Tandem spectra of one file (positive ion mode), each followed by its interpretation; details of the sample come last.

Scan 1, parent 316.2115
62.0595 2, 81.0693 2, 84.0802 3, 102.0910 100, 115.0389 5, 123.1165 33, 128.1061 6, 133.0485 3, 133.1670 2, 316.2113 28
Ion C16H30NO5+, likely [M+H]+ of C16H29NO5; structure open. Likely class: Fatty Acyls. Eluted at 3.2 min.
Chance of each structure for C16H29NO5 [M+H]+: COC(=O)CCC(=O)OCCN1C(C)(C)CC(O)CC1(C)C (0.11); CC1(C)CC(OC(=O)CCCC(=O)O)CC(C)(C)N1CCO (in silico) (0.03); COC(=O)CCC(=O)OC1CC(C)(C)N(CCO)C(C)(C)C1 (in silico) (0.03); not listed (0.83)
Annotated peaks: 316.2113: C16H30NO5+ (precursor); 128.1061: C7H14NO+; 123.1165: C9H15+; 115.0389: C5H7O3+; 102.0910: C5H12NO+

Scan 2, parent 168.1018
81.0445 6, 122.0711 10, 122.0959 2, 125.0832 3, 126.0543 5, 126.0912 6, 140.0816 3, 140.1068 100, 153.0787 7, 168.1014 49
Composition C9H14NO2+; not identified further. Eluted at 4.0 min.
Annotated peaks: 168.1014: C9H14NO2+ (precursor); 140.1068: C8H14NO+ loss of CO; 126.0912: C7H12NO+ loss of C2H2O; 126.0543: C6H8NO2+ loss of C3H6

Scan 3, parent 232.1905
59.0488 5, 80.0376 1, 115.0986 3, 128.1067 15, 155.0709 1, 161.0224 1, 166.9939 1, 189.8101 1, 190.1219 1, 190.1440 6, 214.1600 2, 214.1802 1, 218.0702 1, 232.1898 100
Ion C12H26NO3+, likely [M+H]+ of C12H25NO3; structure open. Eluted at 4.8 min.
Annotated peaks: 232.1898: C12H26NO3+ (precursor); 214.1802: C12H24NO2+ loss of H2O; 190.1440: C9H20NO3+ loss of C3H6; 128.1067: C7H14NO+; 59.0488: C3H7O+

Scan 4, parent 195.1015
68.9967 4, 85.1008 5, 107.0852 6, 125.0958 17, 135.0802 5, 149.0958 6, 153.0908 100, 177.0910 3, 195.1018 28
Composition C11H15O3+; not identified further. Eluted at 5.5 min.
Annotated peaks: 195.1018: C11H15O3+ (precursor); 153.0908: C9H13O2+ loss of C2H2O; 149.0958: C10H13O+ loss of CH2O2; 135.0802: C9H11O+ loss of C2H4O2; 125.0958: C8H13O+ loss of C3H2O2; 107.0852: C8H11+ loss of C3H4O3; 68.9967: C3HO2+

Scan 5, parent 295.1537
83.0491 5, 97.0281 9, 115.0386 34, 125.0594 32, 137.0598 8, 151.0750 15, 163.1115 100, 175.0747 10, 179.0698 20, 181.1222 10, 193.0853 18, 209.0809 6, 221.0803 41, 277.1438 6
Ion C16H23O5+, likely [M+H]+ of C16H22O5; structure open. Eluted at 5.5 min.
Annotated peaks: 277.1438: C16H21O4+ loss of H2O; 221.0803: C12H13O4+ loss of C4H10O; 209.0809: C11H13O4+ loss of C5H10O; 193.0853: C11H13O3+; 181.1222: C11H17O2+; 179.0698: C10H11O3+; 175.0747: C11H11O2+; 163.1115: C11H15O+; 151.0750: C9H11O2+; 137.0598: C8H9O2+; 125.0594: C7H9O2+; 115.0386: C5H7O3+; 97.0281: C5H5O2+; 83.0491: C5H7O+

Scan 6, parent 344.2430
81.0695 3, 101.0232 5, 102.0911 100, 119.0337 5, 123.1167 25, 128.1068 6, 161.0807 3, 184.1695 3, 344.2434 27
Ion C18H34NO5+, likely [M+H]+ of C18H33NO5; structure open. Likely class: Fatty Acyls. Eluted at 5.8 min.
Chance of each structure for C18H33NO5 [M+H]+: CCCOC(=O)CCC(=O)OC1CC(C)(C)N(CCO)C(C)(C)C1 (in silico) (0.07); CC(C)OC(=O)CCC(=O)OC1CC(C)(C)N(CCO)C(C)(C)C1 (in silico) (0.04); not listed (0.89)
Annotated peaks: 344.2434: C18H34NO5+ (precursor); 128.1068: C7H14NO+; 123.1167: C9H15+; 119.0337: C4H7O4+; 102.0911: C5H12NO+; 101.0232: C4H5O3+

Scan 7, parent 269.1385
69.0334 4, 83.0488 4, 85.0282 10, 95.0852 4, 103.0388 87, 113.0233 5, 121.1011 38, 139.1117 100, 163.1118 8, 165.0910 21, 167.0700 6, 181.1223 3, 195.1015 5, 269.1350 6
Best ion formula, uncertain: C14H21O5+. Eluted at 6.5 min.
Annotated peaks: 269.1350: C14H21O5+ (precursor); 195.1015: C11H15O3+ loss of C3H6O2; 167.0700: C9H11O3+; 165.0910: C10H13O2+; 163.1118: C11H15O+; 139.1117: C9H15O+; 121.1011: C9H13+; 113.0233: C5H5O3+; 103.0388: C4H7O3+; 95.0852: C7H11+; 85.0282: C4H5O2+; 83.0488: C5H7O+

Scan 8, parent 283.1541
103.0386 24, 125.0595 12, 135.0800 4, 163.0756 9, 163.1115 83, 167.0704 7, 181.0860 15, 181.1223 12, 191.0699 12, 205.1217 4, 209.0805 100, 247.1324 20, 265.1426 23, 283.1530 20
Ion C15H23O5+, likely [M+H]+ of C15H22O5; structure open. Eluted at 7.4 min.
Chance of each structure for C15H22O5 [M+H]+: artemisinin, CC1CCC2C(C)C(=O)OC3OC4(C)CCC1C32OO4 (0.25); CC1CCC2C(C)C(=O)OC23C2OOC(C)(CCC13)O2 (0.09); CC1CCC23OOC(C)(O2)C2OC3(C1)C(C)C(=O)C2C (0.06); Pleurospiroketal E, CC1=C2CCC(C)(O)C(O)C2OC12OC(C)(C)CC2=O (0.06); not listed (0.54)
Annotated peaks: 283.1530: C15H23O5+ (precursor); 265.1426: C15H21O4+ loss of H2O; 247.1324: C15H19O3+ loss of 2 H2O; 209.0805: C11H13O4+ loss of C4H10O; 181.1223: C11H17O2+; 181.0860: C10H13O3+; 167.0704: C9H11O3+; 163.1115: C11H15O+; 163.0756: C10H11O2+; 135.0800: C9H11O+; 125.0595: C7H9O2+; 103.0386: C4H7O3+

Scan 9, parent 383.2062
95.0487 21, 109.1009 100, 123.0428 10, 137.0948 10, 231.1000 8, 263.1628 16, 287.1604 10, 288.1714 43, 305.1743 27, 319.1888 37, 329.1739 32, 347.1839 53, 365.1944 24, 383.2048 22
Ion C20H31O7+, likely [M+H]+ of C20H30O7; structure open. Eluted at 7.8 min.
Annotated peaks: 383.2048: C20H31O7+ (precursor); 365.1944: C20H29O6+ loss of H2O; 347.1839: C20H27O5+ loss of 2 H2O; 329.1739: C20H25O4+ loss of 3 H2O; 319.1888: C19H27O4+ loss of CH2O2 + H2O; 305.1743: C18H25O4+ loss of C2H6O3; 288.1714: C18H24O3+•; 263.1628: C16H23O3+; 109.1009: C8H13+; 95.0487: C6H7O+

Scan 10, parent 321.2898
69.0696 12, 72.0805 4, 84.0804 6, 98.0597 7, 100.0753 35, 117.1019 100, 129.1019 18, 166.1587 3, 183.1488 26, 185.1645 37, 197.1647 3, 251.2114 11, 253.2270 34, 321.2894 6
Best ion formula, uncertain: C20H37N2O+. Eluted at 8.4 min.
Annotated peaks: 321.2894: C20H37N2O+ (precursor); 253.2270: C15H29N2O+ loss of C5H8; 251.2114: C15H27N2O+ loss of C5H10; 185.1645: C10H21N2O+; 183.1488: C10H19N2O+; 129.1019: C6H13N2O+; 117.1019: C5H13N2O+; 100.0753: C5H10NO+; 98.0597: C5H8NO+; 84.0804: C5H10N+; 69.0696: C5H9+

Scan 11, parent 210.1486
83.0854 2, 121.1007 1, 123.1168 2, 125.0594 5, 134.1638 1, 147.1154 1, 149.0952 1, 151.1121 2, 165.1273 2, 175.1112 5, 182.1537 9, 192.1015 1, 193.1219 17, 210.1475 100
Composition C12H20NO2+; not identified further. Eluted at 8.9 min.
Annotated peaks: 210.1475: C12H20NO2+ (precursor); 193.1219: C12H17O2+ loss of NH3; 182.1537: C11H20NO+ loss of CO; 175.1112: C12H15O+ loss of H2O + NH3; 165.1273: C11H17O+ loss of CH3NO; 151.1121: C10H15O+ loss of C2H5NO; 149.0952: C10H13O+ loss of C2H7NO; 125.0594: C7H9O2+ loss of C5H11N; 123.1168: C9H15+ loss of C3H5NO2; 83.0854: C6H11+

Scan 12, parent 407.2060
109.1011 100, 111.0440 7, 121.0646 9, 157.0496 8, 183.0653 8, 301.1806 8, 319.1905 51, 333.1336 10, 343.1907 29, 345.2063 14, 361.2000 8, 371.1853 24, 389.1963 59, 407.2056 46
Ion C22H31O7+, likely [M+H]+ of C22H30O7; structure open. Eluted at 10.0 min.
Annotated peaks: 407.2056: C22H31O7+ (precursor); 389.1963: C22H29O6+ loss of H2O; 371.1853: C22H27O5+ loss of 2 H2O; 361.2000: C21H29O5+ loss of CH2O2; 345.2063: C21H29O4+ loss of CH2O3; 343.1907: C21H27O4+ loss of CH2O2 + H2O; 333.1336: C18H21O6+ loss of C4H10O; 319.1905: C19H27O4+ loss of C3H4O3; 183.0653: C9H11O4+; 157.0496: C7H9O4+; 121.0646: C8H9O+; 111.0440: C6H7O2+; 109.1011: C8H13+

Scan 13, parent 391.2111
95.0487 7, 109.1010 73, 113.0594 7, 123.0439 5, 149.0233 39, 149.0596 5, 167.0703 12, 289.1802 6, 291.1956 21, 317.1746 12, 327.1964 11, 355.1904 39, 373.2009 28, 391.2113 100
Composition C22H31O6+; not identified further. Eluted at 10.4 min.
Annotated peaks: 391.2113: C22H31O6+ (precursor); 373.2009: C22H29O5+ loss of H2O; 355.1904: C22H27O4+ loss of 2 H2O; 317.1746: C19H25O4+ loss of C3H6O2; 291.1956: C18H27O3+; 289.1802: C18H25O3+; 167.0703: C9H11O3+; 149.0596: C9H9O2+; 149.0233: C8H5O3+; 123.0439: C7H7O2+; 113.0594: C6H9O2+; 109.1010: C8H13+; 95.0487: C6H7O+

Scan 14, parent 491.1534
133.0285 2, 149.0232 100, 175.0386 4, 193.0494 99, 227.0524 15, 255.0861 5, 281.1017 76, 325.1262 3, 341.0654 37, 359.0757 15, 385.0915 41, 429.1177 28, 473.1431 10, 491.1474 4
Composition C24H27O11+; not identified further. Likely class: Carboxylic acids and derivatives. Eluted at 11.9 min.
Annotated peaks: 473.1431: C24H25O10+ loss of H2O; 429.1177: C22H21O9+ loss of C2H6O2; 385.0915: C20H17O8+; 359.0757: C18H15O8+; 341.0654: C18H13O7+; 281.1017: C14H17O6+; 255.0861: C12H15O6+; 193.0494: C10H9O4+; 175.0386: C10H7O3+; 149.0232: C8H5O3+

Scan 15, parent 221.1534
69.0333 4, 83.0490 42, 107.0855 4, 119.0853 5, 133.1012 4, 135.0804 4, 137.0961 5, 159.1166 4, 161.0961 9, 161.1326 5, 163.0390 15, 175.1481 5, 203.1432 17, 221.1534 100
Composition C14H21O2+; not identified further. Eluted at 12.0 min.
Annotated peaks: 221.1534: C14H21O2+ (precursor); 203.1432: C14H19O+ loss of H2O; 175.1481: C13H19+ loss of CH2O2; 161.1326: C12H17+ loss of C2H4O2; 161.0961: C11H13O+ loss of C3H8O; 159.1166: C12H15+ loss of C2H6O2; 137.0961: C9H13O+ loss of C5H8O; 135.0804: C9H11O+ loss of C5H10O; 133.1012: C10H13+ loss of C4H8O2; 119.0853: C9H11+; 107.0855: C8H11+; 83.0490: C5H7O+; 69.0333: C4H5O+

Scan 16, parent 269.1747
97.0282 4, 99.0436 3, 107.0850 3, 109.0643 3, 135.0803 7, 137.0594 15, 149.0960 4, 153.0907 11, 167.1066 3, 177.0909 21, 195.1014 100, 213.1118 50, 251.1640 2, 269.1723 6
Ion C15H25O4+, likely [M+H]+ of C15H24O4; structure open. Eluted at 12.1 min.
Annotated peaks: 269.1723: C15H25O4+ (precursor); 213.1118: C11H17O4+ loss of C4H8; 195.1014: C11H15O3+ loss of C4H10O; 153.0907: C9H13O2+; 149.0960: C10H13O+; 137.0594: C8H9O2+; 135.0803: C9H11O+; 97.0282: C5H5O2+

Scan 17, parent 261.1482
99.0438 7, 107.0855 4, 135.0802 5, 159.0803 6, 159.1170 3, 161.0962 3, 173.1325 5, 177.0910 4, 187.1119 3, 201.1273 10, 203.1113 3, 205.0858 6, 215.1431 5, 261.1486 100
Composition C16H21O3+; not identified further. Eluted at 12.2 min.
Annotated peaks: 261.1486: C16H21O3+ (precursor); 215.1431: C15H19O+ loss of CH2O2; 205.0858: C12H13O3+ loss of C4H8; 201.1273: C14H17O+ loss of C2H4O2; 187.1119: C13H15O+ loss of C3H6O2; 177.0910: C11H13O2+ loss of C5H8O; 173.1325: C13H17+ loss of C3H4O3; 161.0962: C11H13O+; 159.1170: C12H15+; 159.0803: C11H11O+; 135.0802: C9H11O+; 107.0855: C8H11+; 99.0438: C5H7O2+

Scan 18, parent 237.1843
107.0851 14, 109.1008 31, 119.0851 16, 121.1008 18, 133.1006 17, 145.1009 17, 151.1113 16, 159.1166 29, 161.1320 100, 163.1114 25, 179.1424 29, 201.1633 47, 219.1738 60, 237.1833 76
Composition C15H25O2+; not identified further. Eluted at 12.7 min.
Annotated peaks: 237.1833: C15H25O2+ (precursor); 219.1738: C15H23O+ loss of H2O; 201.1633: C15H21+ loss of 2 H2O; 179.1424: C12H19O+ loss of C3H6O; 163.1114: C11H15O+ loss of C4H10O; 161.1320: C12H17+ loss of C3H8O2; 159.1166: C12H15+ loss of C3H10O2; 151.1113: C10H15O+ loss of C5H10O; 133.1006: C10H13+; 121.1008: C9H13+; 119.0851: C9H11+; 109.1008: C8H13+; 107.0851: C8H11+

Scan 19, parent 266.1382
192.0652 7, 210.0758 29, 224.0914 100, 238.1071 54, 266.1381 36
Composition C14H20NO4+; not identified further. Eluted at 12.8 min.
Annotated peaks: 266.1381: C14H20NO4+ (precursor); 238.1071: C12H16NO4+ loss of C2H4; 224.0914: C11H14NO4+ loss of C3H6; 210.0758: C10H12NO4+ loss of C4H8; 192.0652: C10H10NO3+ loss of C4H10O

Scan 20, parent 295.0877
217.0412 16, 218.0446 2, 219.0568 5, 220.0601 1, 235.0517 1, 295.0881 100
Ion C18H16O2P+, likely [M+H]+ of C18H15O2P; structure open. Likely class: Benzene and substituted derivatives. Eluted at 13.2 min.
Chance of each structure for C18H15O2P [M+H]+: O=P(c1ccccc1)(c1ccccc1)c1ccccc1O (0.30); Phenol, 4-(diphenylphosphinyl)-, O=P(c1ccccc1)(c1ccccc1)c1ccc(O)cc1 (0.17); 3-diphenylphosphorylphenol, O=P(c1ccccc1)(c1ccccc1)c1cccc(O)c1 (0.06); O=P(Oc1ccccc1)(c1ccccc1)c1ccccc1 (0.04); c1ccc(P2(c3ccccc3)(c3ccccc3)OO2)cc1 (0.03); not listed (0.40)
Annotated peaks: 295.0881: C18H16O2P+ (precursor); 219.0568: C12H12O2P+ loss of C6H4; 217.0412: C12H10O2P+ loss of C6H6

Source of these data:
MS platform: Q Exactive
Sample: run type: blank
Title: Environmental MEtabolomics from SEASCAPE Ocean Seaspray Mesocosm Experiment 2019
